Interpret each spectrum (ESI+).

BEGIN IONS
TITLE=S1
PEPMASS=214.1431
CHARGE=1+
214.1438 9 precursor
197.1366 9
196.1330 100 C11H18NO2+ loss of H2O
168.1380 37 C10H18NO+ loss of CH2O2
149.9607 4
149.9410 2
141.0002 4
131.9301 3
127.1116 14 C8H15O+ loss of C3H5NO2
109.1015 13 C8H13+
95.0859 3
95.0496 5 C6H7O+
86.0968 2
81.0705 3
72.9181 3
69.0705 3
67.0548 3
57.0706 3
END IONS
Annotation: The ion is C11H20NO3+. Observed at 7.7 min.

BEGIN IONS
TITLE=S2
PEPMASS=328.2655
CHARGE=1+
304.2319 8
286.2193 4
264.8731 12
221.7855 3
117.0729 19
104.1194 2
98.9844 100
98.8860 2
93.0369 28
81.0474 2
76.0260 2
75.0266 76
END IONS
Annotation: Unassigned. Observed at 7.3 min.

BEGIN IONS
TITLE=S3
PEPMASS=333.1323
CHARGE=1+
243.3043 6
167.0698 100 C9H11O3+
149.0589 10 C9H9O2+
137.0596 70 C8H9O2+
98.9841 7
90.9109 5
90.0247 7
68.0821 6
66.0392 7
END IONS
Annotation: The ion is C18H21O6+. Observed at 6.6 min.

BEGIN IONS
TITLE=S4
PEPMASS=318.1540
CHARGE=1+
187.0758 33 C12H11O2+
157.0497 11
153.0196 7
145.0500 10 C6H9O4+
127.0387 26 C6H7O3+
121.0646 69 C8H9O+
113.9372 8
97.0287 29 C5H5O2+
85.0287 100 C4H5O2+
69.0342 9 C4H5O+
END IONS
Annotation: Putatively Salidroside (C14H20O7, [M+NH4]+): C(Cc1ccc(O)cc1)OC1OC(CO)C(O)C(O)C1O The spectrum does not separate it from 2-[4-(2-hydroxyethyl)phenoxy]-6-(hydroxymethyl)oxane-3,4,5-triol (OCCc1ccc(OC2OC(CO)C(O)C(O)C2O)cc1). Class: Organooxygen compounds. Observed at 3.9 min.

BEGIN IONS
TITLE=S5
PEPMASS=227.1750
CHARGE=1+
227.1754 100 precursor
209.1648 28 C12H21N2O+ loss of H2O
163.9406 39
153.1271 17 C10H17O+ loss of C2H6N2O
149.1324 16 C11H17+ loss of CH6N2O2
149.0597 13
141.0910 45 C8H13O2+ loss of C4H10N2
135.1166 23 C10H15+ loss of C2H8N2O2
114.0913 78 C6H12NO+
113.9638 26
109.1011 11 C8H13+
107.0857 12 C8H11+
100.1124 17 C6H14N+
95.0861 14 C7H11+
90.0247 11
83.0859 14 C6H11+
69.0705 13 C5H9+
55.0549 13 C4H7+
END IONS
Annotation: The ion is C12H23N2O2+. Observed at 6.8 min.

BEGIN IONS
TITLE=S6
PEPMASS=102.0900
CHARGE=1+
102.0916 100 precursor
85.0288 11
84.9600 9
84.0525 3
84.0447 2
75.9939 2
74.0970 21 C4H12N+ loss of CO
74.0606 21 C3H8NO+ loss of C2H4
72.0815 2 C4H10N+ loss of CH2O
67.0470 1
61.0291 2
60.0449 8 C2H6NO+ loss of C3H6
58.0657 7 C3H8N+ loss of C2H4O
57.0706 7 C4H9+ loss of CH3NO
56.9654 3
56.0582 3
END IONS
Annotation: The ion is C5H12NO+. Observed at 4.3 min.

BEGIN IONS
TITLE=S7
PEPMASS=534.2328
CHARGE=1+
315.1210 3
297.1111 13 C18H17O4+
285.1118 10 C17H17O4+
271.0952 40 C16H15O4+
265.0854 9 C17H13O3+
211.1692 4
193.1591 8 C13H21O+
175.1481 9 C13H19+
167.0700 3
161.0600 4
151.0757 3
149.0598 3
147.0438 4
137.0593 100 C8H9O2+
135.1163 14 C10H15+
135.0437 3
119.0857 3
109.1015 7 C8H13+
END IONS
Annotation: Likely formula C27H32O10 ([M+NH4]+, ion C27H36NO10+). Class: Dibenzylbutane lignans. Observed at 7.5 min.
Chance of each structure for C27H32O10 [M+NH4]+: COc1cc(C(O)C(CO)Oc2ccc(C(O)C(CO)c3ccc(O)c(OC)c3)cc2OC)ccc1O (0.44) | COc1cc(C(O)C(CO)Oc2ccc(C(O)C(CO)Oc3ccccc3OC)cc2OC)ccc1O (0.06) | other (0.50)

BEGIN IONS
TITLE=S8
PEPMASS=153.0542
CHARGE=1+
153.0543 53 precursor
135.1170 5
135.1013 24
125.0596 100 C7H9O2+ loss of CO
117.0914 10
111.9685 6
111.0809 7
111.0441 98 C6H7O2+ loss of C2H2O
110.0366 8
107.0859 8
95.0495 5
93.0703 7
93.0338 34 C6H5O+ loss of C2H4O2
89.0601 37
74.0686 7
73.0653 76
65.0392 32 C5H5+ loss of C3H4O3
59.0498 13
END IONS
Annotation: C8H8O3, [M+H]+: Vanillin or an isomer (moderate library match). COc1cc(C=O)ccc1O The isomer 3-Hydroxyphenylacetic acid (O=C(O)Cc1cccc(O)c1) fits about as well. Compound class: Benzenoids / Phenols. Observed at 7.7 min.

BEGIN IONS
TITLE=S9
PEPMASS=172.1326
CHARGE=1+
155.1062 40 C9H15O2+ loss of NH3
150.0142 7
148.9771 37
132.0037 17
131.9297 23
130.9662 99
119.0856 7 C9H11+ loss of 2 H2O + NH3
113.9640 7
109.1013 100 C8H13+ loss of CH5NO2
107.9508 15
95.0858 29 C7H11+ loss of C2H7NO2
93.0703 12 C7H9+ loss of C2H9NO2
89.9402 19
89.0714 13
83.0861 14 C6H11+ loss of C3H7NO2
81.0703 13 C6H9+ loss of C3H9NO2
69.0705 24 C5H9+
67.0548 49 C5H7+
END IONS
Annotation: Likely formula C9H14O2 ([M+NH4]+, ion C9H18NO2+). Observed at 7.5 min.

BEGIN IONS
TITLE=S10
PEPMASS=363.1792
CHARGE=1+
231.1402 5
198.8693 5
167.0701 100 C9H11O3+
163.0753 21 C10H11O2+
137.0594 47 C8H9O2+
END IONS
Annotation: Likely formula C20H26O6 ([M+H]+, ion C20H27O6+). Observed at 7.6 min.
Chance of each structure for C20H26O6 [M+H]+: Secoisolariciresinol, COc1cc(CC(CO)C(CO)Cc2ccc(O)c(OC)c2)ccc1O (0.17) | Ligraminol E, COc1cc(CC(CO)Oc2ccc(CCCO)cc2OC)ccc1O (0.06) | other (0.77)

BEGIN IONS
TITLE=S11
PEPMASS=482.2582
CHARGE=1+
438.2246 5
348.1704 5
285.1094 7
161.0597 5 C10H9O2+
154.1308 6
153.1270 100 C10H17O+
153.0167 4
137.0598 19 C8H9O2+
135.1163 30 C10H15+
115.0393 17 C5H7O3+
107.0856 6 C8H11+
97.0287 27 C5H5O2+
93.0705 12 C7H9+
87.0445 8 C4H7O2+
85.0287 9 C4H5O2+
81.0706 6 C6H9+
73.0290 5 C3H5O2+
69.0339 16 C4H5O+
END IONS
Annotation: Likely formula C21H36O11 ([M+NH4]+, ion C21H40NO11+). Observed at 7.5 min.
Chance of each structure for C21H36O11 [M+NH4]+: C=CC1(C)CCC(C(C)(C)OC2OC(COC3OCC(O)(CO)C3O)C(O)C(O)C2O)O1 (0.13) | CC1(C)C2CCC(O)(COC3OC(COC4OCC(O)(CO)C4O)C(O)C(O)C3O)C1C2 (0.04) | CC1(C)OC2(C)CCC1CC2OC1OC(COC2OCC(O)(CO)C2O)C(O)C(O)C1O (0.04) | Linalool oxide D 3-[apiosyl-(1->6)-glucoside], C=CC1(C)CCC(OC2OC(COC3OCC(O)(CO)C3O)C(O)C(O)C2O)C(C)(C)O1 (0.04) | other (0.75)

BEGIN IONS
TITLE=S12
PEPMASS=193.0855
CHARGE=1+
193.0856 11 precursor
164.9841 3
162.0626 6
161.0594 100 C10H9O2+ loss of CH4O
143.0601 2
135.1166 2
134.0678 4
133.0646 72 C9H9O+ loss of C2H4O2
119.0491 5 C8H7O+ loss of C3H6O2
115.0542 7 C9H7+ loss of C2H6O3
106.0734 2
105.0700 37 C8H9+ loss of C3H4O3
101.0599 2
59.0498 7 C3H7O+
END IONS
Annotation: The ion is C11H13O3+. Class: Phenols. Observed at 7.6 min.

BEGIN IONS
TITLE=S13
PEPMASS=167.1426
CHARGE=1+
151.1114 49 C10H15O+ loss of CH4
146.9736 9
141.0543 24
133.1010 80 C10H13+ loss of CH6O
128.9505 33
123.1167 78 C9H15+ loss of C2H4O
123.0805 22 C8H11O+ loss of C3H8
111.0808 24 C7H11O+ loss of C4H8
109.1011 46 C8H13+ loss of C3H6O
109.0648 38 C7H9O+ loss of C4H10
107.0854 93 C8H11+ loss of C3H8O
105.0701 21 C8H9+ loss of C3H10O
95.0857 40 C7H11+ loss of C4H8O
93.0701 100 C7H9+ loss of C4H10O
91.0544 22 C7H7+ loss of C4H12O
81.0704 61 C6H9+ loss of C5H10O
79.0546 10 C6H7+ loss of C5H12O
67.0549 11 C5H7+
END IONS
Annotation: The ion is C11H19O+. Observed at 5.1 min.

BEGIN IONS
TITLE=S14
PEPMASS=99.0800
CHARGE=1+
99.0804 21 precursor
97.0084 2
88.0048 4
87.0044 10
83.0858 10
81.0703 100 C6H9+ loss of H2O
80.9932 3
79.0547 29
79.0182 3
78.9975 7
72.9376 7
71.0496 27 C4H7O+ loss of C2H4
69.0340 3
58.0657 4
58.0294 4
57.0342 3
56.9654 11
55.0548 8 C4H7+ loss of C2H4O
END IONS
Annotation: The ion is C6H11O+. Observed at 2.8 min.

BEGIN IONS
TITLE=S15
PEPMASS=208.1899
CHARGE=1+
150.0706 3
144.9585 7
101.0599 6 C5H9O2+
89.0601 4
80.8679 3
79.9230 3
74.0970 5
74.0686 17
73.0653 100 C4H9O+
73.0177 3
60.0533 3
59.0498 31 C3H7O+
END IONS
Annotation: Likely formula C10H22O3 ([M+NH4]+, ion C10H26NO3+). Class: Organooxygen compounds. Observed at 5.8 min.

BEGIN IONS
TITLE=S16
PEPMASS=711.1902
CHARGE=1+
455.7680 8
409.0883 11
402.8092 9
317.1812 8
291.0869 10 C15H15O6+
287.0553 30 C15H11O6+
283.0602 12 C16H11O5+
275.0550 29 C14H11O6+
271.0592 28 C15H11O5+
259.0605 16 C14H11O5+
247.0607 42 C13H11O5+
228.1786 8
163.0388 32 C9H7O3+
151.0395 7 C8H7O3+
139.0387 61 C7H7O3+
135.0440 12 C8H7O2+
127.0389 100 C6H7O3+
123.0441 27 C7H7O2+
END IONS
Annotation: Likely formula C35H34O16 ([M+H]+, ion C35H35O16+). Class: Flavonoids. Observed at 7.0 min.
Chance of each structure for C35H34O16 [M+H]+: Oc1cc(O)c2c(c1)OC(c1ccc(O)c(O)c1)C(OC1OCC(O)C(O)C1O)C2c1c(O)cc(O)c2c1OC(c1ccc(O)c(O)c1)C(O)C2 (in silico) (0.16) | Oc1cc(O)c2c(c1)OC(c1ccc(O)c(O)c1)C(O)C2c1c(OC2OCC(O)C(O)C2O)cc(O)c2c1OC(c1ccc(O)c(O)c1)C(O)C2 (0.06) | other (0.78)

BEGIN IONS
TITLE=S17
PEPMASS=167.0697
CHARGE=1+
151.1115 36
151.0965 12
141.0542 13 C7H9O3+ loss of C2H2
133.1007 56
128.9505 23
123.1166 62
123.0802 28 C8H11O+ loss of CO2
109.1012 48
109.0647 39 C7H9O+ loss of C2H2O2
107.0855 100
105.0700 14 C8H9+ loss of CH2O3
95.0857 32 C7H11+ loss of C2O3
93.0701 89 C7H9+ loss of C2H2O3
91.0545 15 C7H7+ loss of C2H4O3
89.0600 16
81.0703 46 C6H9+ loss of C3H2O3
69.0705 12 C5H9+ loss of C4H2O3
67.0547 16 C5H7+
END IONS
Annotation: The ion is C9H11O3+. Observed at 5.6 min.

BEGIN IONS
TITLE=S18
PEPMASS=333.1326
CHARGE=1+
299.9402 7
190.9387 6
167.0699 100 C9H11O3+
149.0596 11 C9H9O2+
137.0596 87 C8H9O2+
114.9463 6
98.9845 13
END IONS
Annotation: The ion is C18H21O6+. Observed at 5.1 min.

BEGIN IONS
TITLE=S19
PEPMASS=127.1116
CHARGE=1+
127.1116 6 precursor
110.1048 4
109.1013 100 C8H13+ loss of H2O
109.0649 29
109.0289 4
99.0806 6 C6H11O+ loss of C2H4
85.0654 17 C5H9O+ loss of C3H6
83.0861 19 C6H11+ loss of C2H4O
83.0497 11 C5H7O+ loss of C3H8
82.0735 5
82.0657 17
81.0704 85 C6H9+ loss of C2H6O
79.0548 16 C6H7+ loss of C2H8O
71.0497 11 C4H7O+ loss of C4H8
69.0705 23 C5H9+ loss of C3H6O
67.0548 29 C5H7+ loss of C3H8O
57.0706 4 C4H9+ loss of C4H6O
55.0550 11 C4H7+ loss of C4H8O
END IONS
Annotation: The ion is C8H15O+. Observed at 7.6 min.

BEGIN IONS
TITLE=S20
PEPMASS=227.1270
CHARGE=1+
177.0542 40
167.0699 100 C9H11O3+ loss of C3H8O
153.1271 15 C10H17O+ loss of C2H2O3
149.1325 16 C11H17+ loss of CH2O4
149.0596 30 C9H9O2+ loss of C3H10O2
141.9588 30
141.0907 43 C8H13O2+ loss of C4H6O2
135.1167 13 C10H15+ loss of C2H4O4
121.0648 15 C8H9O+
114.0914 52
109.1012 14 C8H13+
95.0856 7 C7H11+
93.0702 9 C7H9+
87.0444 18 C4H7O2+
85.0286 14 C4H5O2+
71.0132 22 C3H3O2+
69.0339 9 C4H5O+
55.0548 16 C4H7+
END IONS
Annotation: Likely formula C12H18O4 ([M+H]+, ion C12H19O4+). Observed at 2.0 min.

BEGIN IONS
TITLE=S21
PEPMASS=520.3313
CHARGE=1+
323.1039 5
299.0610 7
133.0857 54 C6H13O3+
131.0491 32 C9H7O+
89.0600 100 C4H9O2+
87.0445 8 C4H7O2+
81.9960 5
66.9295 4
END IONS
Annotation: [M+NH4]+ of C22H46O12: undecaethylene glycol, OCCOCCOCCOCCOCCOCCOCCOCCOCCOCCOCCO. Class: Organooxygen compounds. Observed at 7.2 min.
Chance of each structure for C22H46O12 [M+NH4]+: undecaethylene glycol, OCCOCCOCCOCCOCCOCCOCCOCCOCCOCCOCCO (0.92) | other (0.08)

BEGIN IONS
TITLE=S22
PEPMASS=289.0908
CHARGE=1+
234.9886 36
200.0441 43
198.9691 19
191.0385 36
186.9686 45
182.0334 22
174.9684 58
170.0336 19
155.0277 33
135.0803 30 C9H11O+
127.0388 100 C6H7O3+
119.0855 85 C9H11+
109.0284 26 C6H5O2+
107.0495 27 C7H7O+
97.0286 48 C5H5O2+
85.0288 83 C4H5O2+
81.0338 19 C5H5O+
69.0341 50 C4H5O+
END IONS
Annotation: The ion is C12H17O8+. Observed at 1.5 min.

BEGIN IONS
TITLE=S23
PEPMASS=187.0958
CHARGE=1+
187.0957 75 precursor
163.9403 46
123.1168 47
123.0807 48 C8H11O+ loss of CH2O2 + H2O
119.9752 78
118.9677 36
117.9591 46
113.9640 47
111.0442 100 C6H7O2+ loss of C3H8O2
109.1012 83 C8H13+ loss of CH2O4
107.0853 65 C8H11+ loss of CH4O4
101.9646 65
101.0597 66 C5H9O2+ loss of C4H6O2
93.0703 76 C7H9+ loss of C2H6O4
83.0495 56 C5H7O+
81.0704 54 C6H9+
67.0548 42 C5H7+
57.0705 41 C4H9+
END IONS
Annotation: The ion is C9H15O4+. Observed at 7.3 min.

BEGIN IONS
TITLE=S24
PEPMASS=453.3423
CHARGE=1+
453.3425 63 precursor
436.3362 22
435.3326 100 C24H43N4O3+ loss of H2O
340.2594 10 C18H34N3O3+
339.2741 3
323.2543 6
322.2471 61 C18H32N3O2+
228.1599 14 C12H22NO3+
227.1746 6 C12H23N2O2+
226.1913 14 C12H24N3O+
214.9828 3
210.1681 4
209.1641 39 C12H21N2O+
181.0495 4
167.0704 5 C9H11O3+
155.0702 6 C8H11O3+
114.0916 15 C6H12NO+
96.0813 6 C6H10N+
END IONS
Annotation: The ion is C24H45N4O4+. Class: Lactams. Observed at 7.5 min.

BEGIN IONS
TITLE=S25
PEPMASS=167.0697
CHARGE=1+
151.1117 34
151.0748 11
141.0546 16 C7H9O3+ loss of C2H2
133.1008 48
128.9504 25
123.1167 71
123.0805 18 C8H11O+ loss of CO2
111.0806 15 C7H11O+ loss of C2O2
111.0441 13 C6H7O2+ loss of C3H4O
109.1011 48
109.0649 34 C7H9O+ loss of C2H2O2
107.0856 100
105.0700 18 C8H9+ loss of CH2O3
95.0858 29 C7H11+ loss of C2O3
93.0701 88 C7H9+ loss of C2H2O3
91.0545 8 C7H7+ loss of C2H4O3
89.0601 24
81.0703 39 C6H9+ loss of C3H2O3
END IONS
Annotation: The ion is C9H11O3+. Possibly formed in the source. Observed at 5.1 min.

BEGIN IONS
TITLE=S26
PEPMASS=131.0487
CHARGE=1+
131.0490 27 precursor
115.9641 7
113.9638 30
113.0601 1
104.0576 6
103.0545 100 C8H7+ loss of CO
97.0100 4
95.0497 1
90.9481 5
88.1123 2
88.0047 9
87.0044 1
85.0651 2
75.0266 4
73.0654 17
72.9377 26
71.0498 1
60.0449 4
END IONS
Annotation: The ion is C9H7O+. Observed at 7.6 min.

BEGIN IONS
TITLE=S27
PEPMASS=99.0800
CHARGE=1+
99.0807 25 precursor
97.0084 4
88.0047 4
87.0043 12
83.0859 10
82.0736 3
81.0703 100 C6H9+ loss of H2O
79.0548 36
79.0181 3
78.9975 3
72.9375 4
71.0497 35 C4H7O+ loss of C2H4
69.0340 2
58.0658 5
58.0294 4
57.0341 4 C3H5O+ loss of C3H6
56.9654 6
55.0548 10 C4H7+ loss of C2H4O
END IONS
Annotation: The ion is C6H11O+. Observed at 3.7 min.

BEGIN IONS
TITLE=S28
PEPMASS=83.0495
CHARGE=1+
83.0495 100 precursor
71.0295 6
68.0752 5
58.9321 5
55.0549 41 C4H7+ loss of CO
53.0389 5 C4H5+ loss of CH2O
END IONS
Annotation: The ion is C5H7O+. Possibly formed in the source. Observed at 3.2 min.

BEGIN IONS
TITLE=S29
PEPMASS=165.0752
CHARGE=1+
165.0744 9 precursor
147.1166 9
146.9961 23
136.9530 9
119.0856 10
118.9426 49
111.0443 9 C6H7O2+ loss of 3 H2O
99.0443 9 C5H7O2+ loss of CH6O3
90.9477 48
89.0602 12 C4H9O2+ loss of C2H4O3
87.0443 20 C4H7O2+ loss of C2H6O3
85.0288 26 C4H5O2+ loss of C2H8O3
84.9601 83
83.0495 21 C5H7O+ loss of CH6O4
73.0653 100 C4H9O+ loss of C2H4O4
72.9376 25
69.0341 59 C4H5O+ loss of C2H8O4
59.0498 45 C3H7O+
END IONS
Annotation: Likely formula C6H12O5 ([M+H]+, ion C6H13O5+). Observed at 1.6 min.

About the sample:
The study covers: Bacteria, Fungi
MS platform: Q Exactive Plus
Material: building material coupon swab
Setting: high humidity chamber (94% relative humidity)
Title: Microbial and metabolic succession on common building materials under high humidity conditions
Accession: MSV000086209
